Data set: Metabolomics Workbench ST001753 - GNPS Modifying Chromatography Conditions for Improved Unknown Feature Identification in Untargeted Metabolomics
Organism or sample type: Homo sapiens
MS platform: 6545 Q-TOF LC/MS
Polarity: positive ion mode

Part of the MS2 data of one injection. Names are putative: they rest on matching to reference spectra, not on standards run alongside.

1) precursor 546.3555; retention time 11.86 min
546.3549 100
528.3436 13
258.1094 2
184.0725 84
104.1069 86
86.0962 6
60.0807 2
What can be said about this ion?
LPC 20:3, C28H52NO7P, [M+H]+; lysophosphatidylcholine by its class-specific fragments.
Peaks: 86.0962: C5H12N+; 104.1069: C5H14NO+; 184.0725: C5H15NO4P+; 528.3436: C28H51NO6P+ (H2O lost); 546.3549: C28H53NO7P+ precursor

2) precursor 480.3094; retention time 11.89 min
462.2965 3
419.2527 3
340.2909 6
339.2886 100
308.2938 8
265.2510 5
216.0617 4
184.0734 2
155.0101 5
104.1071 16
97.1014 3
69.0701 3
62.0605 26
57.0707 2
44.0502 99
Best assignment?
Lipid: LPE 18:1 (C23H46NO7P, [M+H]+).
Peaks: 44.0502: C2H6N+; 62.0605: C2H8NO+; 155.0101: C3H8O5P+; 216.0617: C5H15NO6P+; 265.2510: C18H33O+; 308.2938: C20H38NO+ (C3H9O6P lost); 339.2886: C21H39O3+ (C2H8NO4P lost)

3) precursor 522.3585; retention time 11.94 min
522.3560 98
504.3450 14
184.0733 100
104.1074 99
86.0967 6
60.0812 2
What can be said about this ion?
Fragments are those of a lysophosphatidylcholine. Mass fits LPC 18:1, C26H52NO7P, as [M+H]+.
Peaks: 86.0967: C5H12N+; 104.1074: C5H14NO+; 184.0733: C5H15NO4P+; 504.3450: C26H51NO6P+ (H2O lost); 522.3560: C26H53NO7P+ precursor

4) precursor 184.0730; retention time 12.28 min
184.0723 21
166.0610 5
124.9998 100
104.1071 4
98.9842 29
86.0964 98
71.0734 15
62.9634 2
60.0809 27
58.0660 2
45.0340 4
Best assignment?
Ion formula C5H15NO4P+; adduct and structure open. May be an in-source fragment. (p = 1.00).
Peaks: 60.0809: C3H10N+ (C2H5O4P lost); 86.0964: C5H12N+ (H3PO4 lost); 98.9842: H4O4P+ (C5H11N lost); 124.9998: C2H6O4P+ (C3H9N lost); 184.0723: C5H15NO4P+ precursor

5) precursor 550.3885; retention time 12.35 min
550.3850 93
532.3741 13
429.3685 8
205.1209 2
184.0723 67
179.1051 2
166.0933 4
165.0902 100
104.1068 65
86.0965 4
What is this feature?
Level 3: LPC 20:1 | C28H56NO7P | [M+H]+.
Peaks: 104.1068: C5H14NO+; 165.0902: C10H13O2+; 184.0723: C5H15NO4P+; 532.3741: C28H55NO6P+ (H2O lost); 550.3850: C28H57NO7P+ precursor

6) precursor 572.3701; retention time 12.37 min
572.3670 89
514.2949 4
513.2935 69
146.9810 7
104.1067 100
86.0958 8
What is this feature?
C28H56NNaO7P+; most likely C28H56NO7P as [M+Na]+. No structure assigned. Likely class: Glycerophospholipids. (p = 0.99).
Peaks: 86.0958: C5H12N+; 104.1067: C5H14NO+; 146.9810: C2H5NaO4P+; 513.2935: C25H47NaO7P+ (C3H9N lost); 572.3670: C28H56NNaO7P+ precursor

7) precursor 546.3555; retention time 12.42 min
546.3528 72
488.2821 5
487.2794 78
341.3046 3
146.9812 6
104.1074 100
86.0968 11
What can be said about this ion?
[M+Na]+ of LPC 18:0, C26H54NO7P; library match, given at the level the spectrum supports. Compound class: lysophosphatidylcholine.
Peaks: 86.0968: C5H12N+; 104.1074: C5H14NO+; 146.9812: C2H5NaO4P+; 341.3046: C21H41O3+; 487.2794: C23H45NaO7P+ (C3H9N lost); 546.3528: C26H54NNaO7P+ precursor

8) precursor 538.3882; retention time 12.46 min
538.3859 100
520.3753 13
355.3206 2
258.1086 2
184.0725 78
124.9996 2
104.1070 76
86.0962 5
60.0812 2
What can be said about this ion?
lysophosphatidylcholine; LPC 19:0; C27H56NO7P; [M+H]+.
Peaks: 86.0962: C5H12N+; 104.1070: C5H14NO+; 184.0725: C5H15NO4P+; 520.3753: C27H55NO6P+ (H2O lost); 538.3859: C27H57NO7P+ precursor

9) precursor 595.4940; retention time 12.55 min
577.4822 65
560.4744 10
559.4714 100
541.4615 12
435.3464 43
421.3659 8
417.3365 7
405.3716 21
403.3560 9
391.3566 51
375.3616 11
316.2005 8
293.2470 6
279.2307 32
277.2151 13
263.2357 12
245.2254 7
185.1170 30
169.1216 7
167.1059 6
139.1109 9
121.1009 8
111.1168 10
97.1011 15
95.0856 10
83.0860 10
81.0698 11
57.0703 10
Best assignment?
Ion formula C36H67O6+; adduct and structure open. (p = 0.95).
Peaks: 57.0703: C4H9+; 81.0698: C6H9+; 83.0860: C6H11+; 95.0856: C7H11+; 97.1011: C7H13+; 111.1168: C8H15+; 121.1009: C9H13+; 139.1109: C9H15O+; 167.1059: C10H15O2+; 169.1216: C10H17O2+; 185.1170: C10H17O3+; 245.2254: C18H29+; 263.2357: C18H31O+; 277.2151: C18H29O2+; 279.2307: C18H31O2+; 293.2470: C19H33O2+; 375.3616: C26H47O+; 391.3566: C26H47O2+; 403.3560: C27H47O2+ (C9H20O4 lost); 405.3716: C27H49O2+ (C9H18O4 lost); 421.3659: C27H49O3+ (C9H18O3 lost); 435.3464: C27H47O4+ (C9H20O2 lost); 541.4615: C36H61O3+ (3 H2O lost); 559.4714: C36H63O4+ (2 H2O lost); 577.4822: C36H65O5+ (H2O lost)

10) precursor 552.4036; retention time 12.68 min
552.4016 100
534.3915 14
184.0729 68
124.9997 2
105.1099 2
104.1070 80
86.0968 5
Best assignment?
Lipid: LPC 20:0 (C28H58NO7P, [M+H]+).
Peaks: 86.0968: C5H12N+; 104.1070: C5H14NO+; 184.0729: C5H15NO4P+; 534.3915: C28H57NO6P+ (H2O lost); 552.4016: C28H59NO7P+ precursor

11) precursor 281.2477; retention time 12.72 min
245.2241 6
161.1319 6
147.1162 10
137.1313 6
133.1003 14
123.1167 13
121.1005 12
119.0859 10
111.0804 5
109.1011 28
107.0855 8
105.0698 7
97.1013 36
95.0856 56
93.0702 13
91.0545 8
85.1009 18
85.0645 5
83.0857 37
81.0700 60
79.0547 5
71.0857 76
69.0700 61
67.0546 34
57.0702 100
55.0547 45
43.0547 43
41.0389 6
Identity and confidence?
Ion formula C18H33O2+; adduct and structure open. Likely class: Fatty Acyls. (p = 1.00).
Peaks: 41.0389: C3H5+; 43.0547: C3H7+; 55.0547: C4H7+; 57.0702: C4H9+; 67.0546: C5H7+; 69.0700: C5H9+; 71.0857: C5H11+; 79.0547: C6H7+; 81.0700: C6H9+; 83.0857: C6H11+ (C12H22O2 lost); 85.0645: C5H9O+ (C13H24O lost); 85.1009: C6H13+ (C12H20O2 lost); 91.0545: C7H7+ (C11H26O2 lost); 93.0702: C7H9+ (C11H24O2 lost); 95.0856: C7H11+ (C11H22O2 lost); 97.1013: C7H13+ (C11H20O2 lost); 105.0698: C8H9+ (C10H24O2 lost); 107.0855: C8H11+ (C10H22O2 lost); 109.1011: C8H13+ (C10H20O2 lost); 111.0804: C7H11O+ (C11H22O lost); 119.0859: C9H11+ (C9H22O2 lost); 121.1005: C9H13+ (C9H20O2 lost); 123.1167: C9H15+ (C9H18O2 lost); 133.1003: C10H13+ (C8H20O2 lost); 137.1313: C10H17+ (C8H16O2 lost); 147.1162: C11H15+ (C7H18O2 lost)
Candidates for C18H34O3 [M+H-H2O]+, with the chance of each: 0.30 10-Oxooctadecanoic acid, CCCCCCCCC(=O)CCCCCCCCC(=O)O; 0.03 FA 18:1+1O, CCCCCCCCC1OC1CCCCCCCC(=O)O; 0.67 something else

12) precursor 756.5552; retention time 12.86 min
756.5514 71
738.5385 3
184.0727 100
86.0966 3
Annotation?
phosphatidylcholine; PC 34:3; C42H78NO8P; [M+H]+.
Peaks: 184.0727: C5H15NO4P+; 756.5514: C42H79NO8P+ precursor

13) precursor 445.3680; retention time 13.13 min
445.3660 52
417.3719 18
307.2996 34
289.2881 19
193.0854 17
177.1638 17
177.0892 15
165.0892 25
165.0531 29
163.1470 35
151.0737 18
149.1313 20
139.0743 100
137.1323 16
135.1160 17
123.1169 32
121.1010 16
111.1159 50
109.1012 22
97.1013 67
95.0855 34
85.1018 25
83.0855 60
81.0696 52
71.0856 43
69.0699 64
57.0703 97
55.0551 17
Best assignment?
Ion formula C29H49O3+; adduct and structure open. (p = 0.98).
Peaks: 55.0551: C4H7+; 57.0703: C4H9+; 69.0699: C5H9+; 71.0856: C5H11+; 81.0696: C6H9+; 83.0855: C6H11+; 85.1018: C6H13+; 95.0855: C7H11+; 97.1013: C7H13+; 109.1012: C8H13+; 111.1159: C8H15+; 121.1010: C9H13+; 123.1169: C9H15+; 135.1160: C10H15+; 137.1323: C10H17+; 139.0743: C8H11O2+; 149.1313: C11H17+; 163.1470: C12H19+; 177.1638: C13H21+; 193.0854: C11H13O3+; 289.2881: C21H37+ (C8H12O3 lost); 307.2996: C21H39O+ (C8H10O2 lost); 417.3719: C28H49O2+ (CO lost); 445.3660: C29H49O3+ precursor
Candidates for C29H48O3 [M+H]+, with the chance of each: 0.06 CC(=CC(=O)c1c(C)c(O)c(C)c(C)c1O)CCCC(C)CCCC(C)CCCC(C)C; 0.03 CC(=CCC1=C(C)C(=O)C2(C)OC2(C)C1=O)CCCC(C)CCCC(C)CCCC(C)C; 0.03 Cc1c(C)c2c(c(C=O)c1O)CCC(C)(CCCC(C)CCCC(C)CCCC(C)C)O2; 0.03 Cc1cc2c(c(C)c1O)C(=O)CC(C)(CCCC(C)CCCC(C)CCCCC(C)C)O2 (in silico); 0.85 something else

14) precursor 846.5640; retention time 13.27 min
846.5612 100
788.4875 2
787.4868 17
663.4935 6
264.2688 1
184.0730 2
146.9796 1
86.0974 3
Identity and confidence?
Lipid PC 38:5;O (C46H82NO9P, [M+Na]+); chains and positions are not fixed. (p = 0.96).
Peaks: 787.4868: C43H73NaO9P+ (C3H9N lost); 846.5612: C46H82NNaO9P+ precursor

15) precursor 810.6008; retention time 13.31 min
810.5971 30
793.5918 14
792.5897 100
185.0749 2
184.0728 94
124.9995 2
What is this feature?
PC 38:4, C46H84NO8P, [M+H]+; phosphatidylcholine by its class-specific fragments.
Peaks: 184.0728: C5H15NO4P+; 792.5897: C46H83NO7P+ (H2O lost); 810.5971: C46H85NO8P+ precursor

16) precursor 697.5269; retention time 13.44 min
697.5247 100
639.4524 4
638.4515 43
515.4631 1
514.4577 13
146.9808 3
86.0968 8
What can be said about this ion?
Lipid SM 32:1;O2 (C37H75N2O6P, [M+Na]+); chains and positions are not fixed. (p = 0.92).
Peaks: 86.0968: C5H12N+; 514.4577: C32H61NNaO2+ (C5H14NO4P lost); 638.4515: C34H66NNaO6P+ (C3H9N lost); 697.5247: C37H75N2NaO6P+ precursor

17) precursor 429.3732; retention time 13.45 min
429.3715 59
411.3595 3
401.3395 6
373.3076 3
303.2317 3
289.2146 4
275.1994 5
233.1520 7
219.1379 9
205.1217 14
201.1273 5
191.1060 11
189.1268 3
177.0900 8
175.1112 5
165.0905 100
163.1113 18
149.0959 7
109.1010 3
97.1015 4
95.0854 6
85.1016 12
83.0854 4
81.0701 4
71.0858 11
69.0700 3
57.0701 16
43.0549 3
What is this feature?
Ion formula C29H49O2+; adduct and structure open. Likely class: Prenol lipids. (p = 0.99).
Peaks: 57.0701: C4H9+; 71.0858: C5H11+; 85.1016: C6H13+; 95.0854: C7H11+; 149.0959: C10H13O+; 163.1113: C11H15O+; 165.0905: C10H13O2+; 175.1112: C12H15O+; 177.0900: C11H13O2+; 191.1060: C12H15O2+; 201.1273: C14H17O+; 205.1217: C13H17O2+; 219.1379: C14H19O2+; 233.1520: C15H21O2+ (C14H28 lost); 275.1994: C18H27O2+ (C11H22 lost); 401.3395: C27H45O2+ (C2H4 lost); 429.3715: C29H49O2+ precursor

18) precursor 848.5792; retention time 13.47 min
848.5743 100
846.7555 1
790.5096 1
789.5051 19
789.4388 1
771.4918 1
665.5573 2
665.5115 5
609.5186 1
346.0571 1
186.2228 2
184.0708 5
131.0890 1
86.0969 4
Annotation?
Lipid PC 38:4;O (C46H84NO9P, [M+Na]+); chains and positions are not fixed. (p = 0.94).
Peaks: 86.0969: C5H12N+; 789.5051: C43H75NaO9P+ (C3H9N lost); 848.5743: C46H84NNaO9P+ precursor

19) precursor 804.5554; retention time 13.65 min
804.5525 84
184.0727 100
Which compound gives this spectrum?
Lipid PC 38:7 (C46H78NO8P, [M+H]+); chains and positions are not fixed. (p = 1.00).
Peaks: 184.0727: C5H15NO4P+; 804.5525: C46H79NO8P+ precursor

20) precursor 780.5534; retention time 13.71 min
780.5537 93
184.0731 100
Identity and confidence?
C44H79NO8P+; most likely C44H78NO8P as [M+H]+. No structure assigned. (p = 1.00).
Peaks: 184.0731: C5H15NO4P+; 780.5537: C44H79NO8P+ precursor
